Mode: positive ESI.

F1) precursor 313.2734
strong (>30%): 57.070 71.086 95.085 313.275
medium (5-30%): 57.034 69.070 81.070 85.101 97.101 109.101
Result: The ion is C19H37O3+. Class: Glycerolipids. (p = 1.00). tR 8.2 min.
Peak formulas, by exact mass: 57.034 C3H5O+; 57.070 C4H9+; 69.070 C5H9+; 71.086 C5H11+; 81.070 C6H9+; 85.101 C6H13+; 95.085 C7H11+; 97.101 C7H13+; 109.101 C8H13+; 313.275 precursor

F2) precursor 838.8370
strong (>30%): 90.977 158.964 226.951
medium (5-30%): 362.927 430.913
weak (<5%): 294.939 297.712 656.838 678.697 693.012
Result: Unassigned. tR 11.8 min.

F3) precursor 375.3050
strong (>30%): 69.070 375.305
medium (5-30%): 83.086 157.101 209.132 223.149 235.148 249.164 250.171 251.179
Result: The ion is C28H39+. (p = 1.00). tR 8.5 min.
Peak formulas, by exact mass: 69.070 C5H9+; 83.086 C6H11+; 157.101 C12H13+; 209.132 C16H17+; 223.149 C17H19+; 235.148 C18H19+; 249.164 C19H21+; 250.171 C19H22+•; 251.179 C19H23+; 375.305 precursor

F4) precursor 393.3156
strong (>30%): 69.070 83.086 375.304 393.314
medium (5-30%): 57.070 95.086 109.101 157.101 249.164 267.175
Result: The ion is C28H41O+. (p = 0.97). tR 7.8 min.
Peak formulas, by exact mass: 57.070 C4H9+; 69.070 C5H9+; 83.086 C6H11+; 95.086 C7H11+; 109.101 C8H13+; 157.101 C12H13+; 249.164 C19H21+; 267.175 C19H23O+; 375.304 C28H39+; 393.314 precursor

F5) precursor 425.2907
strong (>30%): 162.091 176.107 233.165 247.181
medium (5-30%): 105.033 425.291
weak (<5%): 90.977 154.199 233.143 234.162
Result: Ion C25H37N4O2+, likely [M+H]+ of C25H36N4O2; structure open. Class: Benzene and substituted derivatives. (p = 0.98). tR 11.9 min.
Ranked candidates for C25H36N4O2 [M+H]+: O=C(Cc1ccccc1)NCCCNCCCCNCCCNC(=O)c1ccccc1 (in silico) 13%; not listed 87%
Peak formulas, by exact mass: 105.033 C7H5O+; 162.091 C10H12NO+; 176.107 C11H14NO+; 233.165 C14H21N2O+; 247.181 C15H23N2O+; 425.291 precursor

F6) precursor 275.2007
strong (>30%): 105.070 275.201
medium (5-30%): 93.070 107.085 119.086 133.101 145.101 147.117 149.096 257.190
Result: The ion is C18H27O2+. Class: Fatty Acyls. (p = 1.00). tR 6.3 min.
Peak formulas, by exact mass: 93.070 C7H9+; 105.070 C8H9+; 107.085 C8H11+; 119.086 C9H11+; 133.101 C10H13+; 145.101 C11H13+; 147.117 C11H15+; 149.096 C10H13O+; 257.190 C18H25O+; 275.201 precursor

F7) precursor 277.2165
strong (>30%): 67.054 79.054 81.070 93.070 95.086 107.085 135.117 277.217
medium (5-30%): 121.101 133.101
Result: The ion is C18H29O2+. (p = 1.00). tR 7.6 min.
Peak formulas, by exact mass: 67.054 C5H7+; 79.054 C6H7+; 81.070 C6H9+; 93.070 C7H9+; 95.086 C7H11+; 107.085 C8H11+; 121.101 C9H13+; 133.101 C10H13+; 135.117 C10H15+; 277.217 precursor

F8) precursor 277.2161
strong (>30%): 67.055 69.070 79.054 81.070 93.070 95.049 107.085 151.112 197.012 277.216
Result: The ion is C18H29O2+. (p = 1.00). tR 6.6 min.
Peak formulas, by exact mass: 67.055 C5H7+; 69.070 C5H9+; 79.054 C6H7+; 81.070 C6H9+; 93.070 C7H9+; 95.049 C6H7O+; 107.085 C8H11+; 151.112 C10H15O+; 277.216 precursor

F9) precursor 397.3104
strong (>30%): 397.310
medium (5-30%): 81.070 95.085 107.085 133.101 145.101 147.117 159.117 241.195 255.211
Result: The ion is C27H41O2+. Class: Steroids and steroid derivatives. (p = 1.00). tR 6.5 min.
Peak formulas, by exact mass: 81.070 C6H9+; 95.085 C7H11+; 107.085 C8H11+; 133.101 C10H13+; 145.101 C11H13+; 147.117 C11H15+; 159.117 C12H15+; 241.195 C18H25+; 255.211 C19H27+; 397.310 precursor

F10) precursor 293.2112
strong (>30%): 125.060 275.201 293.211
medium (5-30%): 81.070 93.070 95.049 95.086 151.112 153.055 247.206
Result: The ion is C18H29O3+. Class: Fatty Acyls. (p = 1.00). tR 6.3 min.
Peak formulas, by exact mass: 81.070 C6H9+; 93.070 C7H9+; 95.049 C6H7O+; 95.086 C7H11+; 125.060 C7H9O2+; 151.112 C10H15O+; 153.055 C8H9O3+; 247.206 C17H27O+; 275.201 C18H27O2+; 293.211 precursor

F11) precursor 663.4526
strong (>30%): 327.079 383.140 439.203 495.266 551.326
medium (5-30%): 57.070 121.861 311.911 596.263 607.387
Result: Not annotated. tR 10.7 min.

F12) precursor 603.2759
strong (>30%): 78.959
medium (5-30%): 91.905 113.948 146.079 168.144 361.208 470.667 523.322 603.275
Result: No confident match or formula. tR 9.2 min.

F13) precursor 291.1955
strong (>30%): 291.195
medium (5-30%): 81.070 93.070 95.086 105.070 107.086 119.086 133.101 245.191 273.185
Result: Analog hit: FA 18:4 | [M+H]+ | delta +13.9793 | +O -H2. So [M+H]+ of C18H26O3. Suggests CH2 oxidized to a carbonyl. The link is tentative. tR 5.9 min.
Peak formulas, by exact mass: 81.070 C6H9+; 93.070 C7H9+; 95.086 C7H11+; 105.070 C8H9+; 107.086 C8H11+; 119.086 C9H11+; 133.101 C10H13+; 273.185 C18H25O2+; 291.195 precursor

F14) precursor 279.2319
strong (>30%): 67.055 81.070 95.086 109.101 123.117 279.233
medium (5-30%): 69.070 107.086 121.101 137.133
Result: The ion is C18H31O2+. Class: Fatty Acyls. May be an in-source fragment. (p = 1.00). tR 7.5 min.
Peak formulas, by exact mass: 67.055 C5H7+; 69.070 C5H9+; 81.070 C6H9+; 95.086 C7H11+; 107.086 C8H11+; 109.101 C8H13+; 121.101 C9H13+; 123.117 C9H15+; 137.133 C10H17+; 279.233 precursor

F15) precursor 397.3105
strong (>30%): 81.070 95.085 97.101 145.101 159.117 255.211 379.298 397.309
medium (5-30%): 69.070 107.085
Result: The ion is C27H41O2+. (p = 0.98). tR 7.5 min.
Ranked candidates for C27H44O4 [M+H-2H2O]+: 3beta,7alpha-Dihydroxy-5-cholestenoate, CC(CCCC(C)C1CCC2C3C(O)C=C4CC(O)CCC4(C)C3CCC12C)C(=O)O 9%; 3beta,4beta-dihydroxycholest-5-en-26-oate, CC(CCCC(C)C1CCC2C3CC=C4C(O)C(O)CCC4(C)C3CCC12C)C(=O)O 5%; not listed 86%
Peak formulas, by exact mass: 69.070 C5H9+; 81.070 C6H9+; 95.085 C7H11+; 97.101 C7H13+; 107.085 C8H11+; 145.101 C11H13+; 159.117 C12H15+; 255.211 C19H27+; 397.309 precursor

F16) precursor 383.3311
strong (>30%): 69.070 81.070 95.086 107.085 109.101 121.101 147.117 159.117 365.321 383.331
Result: The ion is C27H43O+. Class: Steroids and steroid derivatives. (p = 1.00). tR 6.4 min.
Ranked candidates: CC(C)=CCCC(C)C1CCC2C3C(O)CC4CC(O)CCC4(C)C3CC(O)C12C as [M+H-2H2O]+ 6%; 7-dehydrodesmosterol, CC(C)=CCCC(C)C1CCC2C3=CC=C4CC(O)CCC4(C)C3CCC21C as [M+H]+ 4%; not listed 90%
Peak formulas, by exact mass: 69.070 C5H9+; 81.070 C6H9+; 95.086 C7H11+; 107.085 C8H11+; 109.101 C8H13+; 121.101 C9H13+; 147.117 C11H15+; 159.117 C12H15+; 365.321 C27H41+; 383.331 precursor

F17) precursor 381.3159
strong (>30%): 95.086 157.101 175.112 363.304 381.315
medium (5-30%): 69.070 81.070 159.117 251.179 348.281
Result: The ion is C27H41O+. Class: Steroids and steroid derivatives. (p = 0.98). tR 7.8 min.
Peak formulas, by exact mass: 69.070 C5H9+; 81.070 C6H9+; 95.086 C7H11+; 157.101 C12H13+; 159.117 C12H15+; 175.112 C12H15O+; 251.179 C19H23+; 348.281 C26H36+•; 363.304 C27H39+; 381.315 precursor

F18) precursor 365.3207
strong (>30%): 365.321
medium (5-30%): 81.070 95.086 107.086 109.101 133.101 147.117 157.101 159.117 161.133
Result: The ion is C27H41+. Class: Steroids and steroid derivatives. (p = 0.99). tR 6.0 min.
Peak formulas, by exact mass: 81.070 C6H9+; 95.086 C7H11+; 107.086 C8H11+; 109.101 C8H13+; 133.101 C10H13+; 147.117 C11H15+; 157.101 C12H13+; 159.117 C12H15+; 161.133 C12H17+; 365.321 precursor

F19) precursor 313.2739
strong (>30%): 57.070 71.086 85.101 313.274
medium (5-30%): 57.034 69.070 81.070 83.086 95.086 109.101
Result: The ion is C19H37O3+. Class: Glycerolipids. (p = 1.00). tR 8.5 min.
Peak formulas, by exact mass: 57.034 C3H5O+; 57.070 C4H9+; 69.070 C5H9+; 71.086 C5H11+; 81.070 C6H9+; 83.086 C6H11+; 85.101 C6H13+; 95.086 C7H11+; 109.101 C8H13+; 313.274 precursor

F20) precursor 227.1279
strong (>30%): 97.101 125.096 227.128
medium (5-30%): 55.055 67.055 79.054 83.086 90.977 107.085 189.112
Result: The ion is C12H19O4+. (p = 0.99). tR 8.4 min.
Peak formulas, by exact mass: 55.055 C4H7+; 67.055 C5H7+; 79.054 C6H7+; 83.086 C6H11+; 97.101 C7H13+; 107.085 C8H11+; 125.096 C8H13O+; 189.112 C9H17O4+; 227.128 precursor

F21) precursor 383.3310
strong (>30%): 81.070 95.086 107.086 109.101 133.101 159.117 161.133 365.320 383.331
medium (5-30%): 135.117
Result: The ion is C27H43O+. Class: Steroids and steroid derivatives. (p = 1.00). tR 6.0 min.
Peak formulas, by exact mass: 81.070 C6H9+; 95.086 C7H11+; 107.086 C8H11+; 109.101 C8H13+; 133.101 C10H13+; 135.117 C10H15+; 159.117 C12H15+; 161.133 C12H17+; 365.320 C27H41+; 383.331 precursor

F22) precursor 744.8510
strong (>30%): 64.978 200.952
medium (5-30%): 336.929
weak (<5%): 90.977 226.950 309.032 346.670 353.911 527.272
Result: No confident match or formula. tR 11.9 min.

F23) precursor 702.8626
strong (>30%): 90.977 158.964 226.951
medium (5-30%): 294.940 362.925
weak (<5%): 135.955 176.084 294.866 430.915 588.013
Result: Unknown. tR 11.9 min.

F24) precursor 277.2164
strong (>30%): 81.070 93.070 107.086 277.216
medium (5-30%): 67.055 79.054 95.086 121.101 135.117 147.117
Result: The ion is C18H29O2+. (p = 1.00). tR 8.0 min.
Peak formulas, by exact mass: 67.055 C5H7+; 79.054 C6H7+; 81.070 C6H9+; 93.070 C7H9+; 95.086 C7H11+; 107.086 C8H11+; 121.101 C9H13+; 135.117 C10H15+; 147.117 C11H15+; 277.216 precursor

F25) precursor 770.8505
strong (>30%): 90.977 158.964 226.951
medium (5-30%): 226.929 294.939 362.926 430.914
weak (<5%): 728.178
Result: Unknown. tR 11.9 min.

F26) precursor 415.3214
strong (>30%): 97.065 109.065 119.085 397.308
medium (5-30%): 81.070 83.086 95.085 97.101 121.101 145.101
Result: The ion is C27H43O3+. Class: Steroids and steroid derivatives. (p = 1.00). tR 7.6 min.
Peak formulas, by exact mass: 81.070 C6H9+; 83.086 C6H11+; 95.085 C7H11+; 97.065 C6H9O+; 97.101 C7H13+; 109.065 C7H9O+; 119.085 C9H11+; 121.101 C9H13+; 145.101 C11H13+

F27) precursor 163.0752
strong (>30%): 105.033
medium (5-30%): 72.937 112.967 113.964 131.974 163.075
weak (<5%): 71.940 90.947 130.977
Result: The ion is C10H11O2+. (p = 0.92). tR 11.9 min.
Ranked candidates: Benzoylacetone, CC(=O)CC(=O)c1ccccc1 as [M+H]+ 30%; Allyl benzoate, C=CCOC(=O)c1ccccc1 as [M+H]+ 6%; 2-hydroxypropyl benzoate, CC(O)COC(=O)c1ccccc1 as [M+H-H2O]+ 5%; 3-hydroxypropyl benzoate, O=C(OCCCO)c1ccccc1 as [M+H-H2O]+ 3%; not listed 56%
Peak formulas, by exact mass: 105.033 C7H5O+; 163.075 precursor

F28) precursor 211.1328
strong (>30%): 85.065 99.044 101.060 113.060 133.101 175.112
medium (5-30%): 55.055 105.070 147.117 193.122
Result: The ion is C12H19O3+. (p = 1.00). tR 9.1 min.
Peak formulas, by exact mass: 55.055 C4H7+; 85.065 C5H9O+; 99.044 C5H7O2+; 101.060 C5H9O2+; 105.070 C8H9+; 113.060 C6H9O2+; 133.101 C10H13+; 147.117 C11H15+; 175.112 C12H15O+; 193.122 C12H17O2+

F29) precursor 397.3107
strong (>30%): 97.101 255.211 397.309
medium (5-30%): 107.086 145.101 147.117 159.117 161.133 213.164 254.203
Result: The ion is C27H41O2+. Class: Steroids and steroid derivatives. (p = 1.00). tR 6.1 min.
Peak formulas, by exact mass: 97.101 C7H13+; 107.086 C8H11+; 145.101 C11H13+; 147.117 C11H15+; 159.117 C12H15+; 161.133 C12H17+; 213.164 C16H21+; 254.203 C19H26+•; 255.211 C19H27+; 397.309 precursor

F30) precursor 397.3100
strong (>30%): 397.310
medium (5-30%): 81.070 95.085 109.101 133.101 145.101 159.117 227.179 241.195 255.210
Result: The ion is C27H41O2+. Class: Steroids and steroid derivatives. (p = 1.00). tR 6.9 min.
Peak formulas, by exact mass: 81.070 C6H9+; 95.085 C7H11+; 109.101 C8H13+; 133.101 C10H13+; 145.101 C11H13+; 159.117 C12H15+; 227.179 C17H23+; 241.195 C18H25+; 255.210 C19H27+; 397.310 precursor

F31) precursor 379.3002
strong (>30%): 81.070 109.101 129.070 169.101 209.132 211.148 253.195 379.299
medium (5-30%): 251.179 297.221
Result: The ion is C27H39O+. Class: Steroids and steroid derivatives. (p = 0.99). tR 6.3 min.
Peak formulas, by exact mass: 81.070 C6H9+; 109.101 C8H13+; 129.070 C10H9+; 169.101 C13H13+; 209.132 C16H17+; 211.148 C16H19+; 251.179 C19H23+; 253.195 C19H25+; 297.221 C21H29O+; 379.299 precursor

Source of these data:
Source given for the study: environmental samples
MS platform: Q Exactive
Study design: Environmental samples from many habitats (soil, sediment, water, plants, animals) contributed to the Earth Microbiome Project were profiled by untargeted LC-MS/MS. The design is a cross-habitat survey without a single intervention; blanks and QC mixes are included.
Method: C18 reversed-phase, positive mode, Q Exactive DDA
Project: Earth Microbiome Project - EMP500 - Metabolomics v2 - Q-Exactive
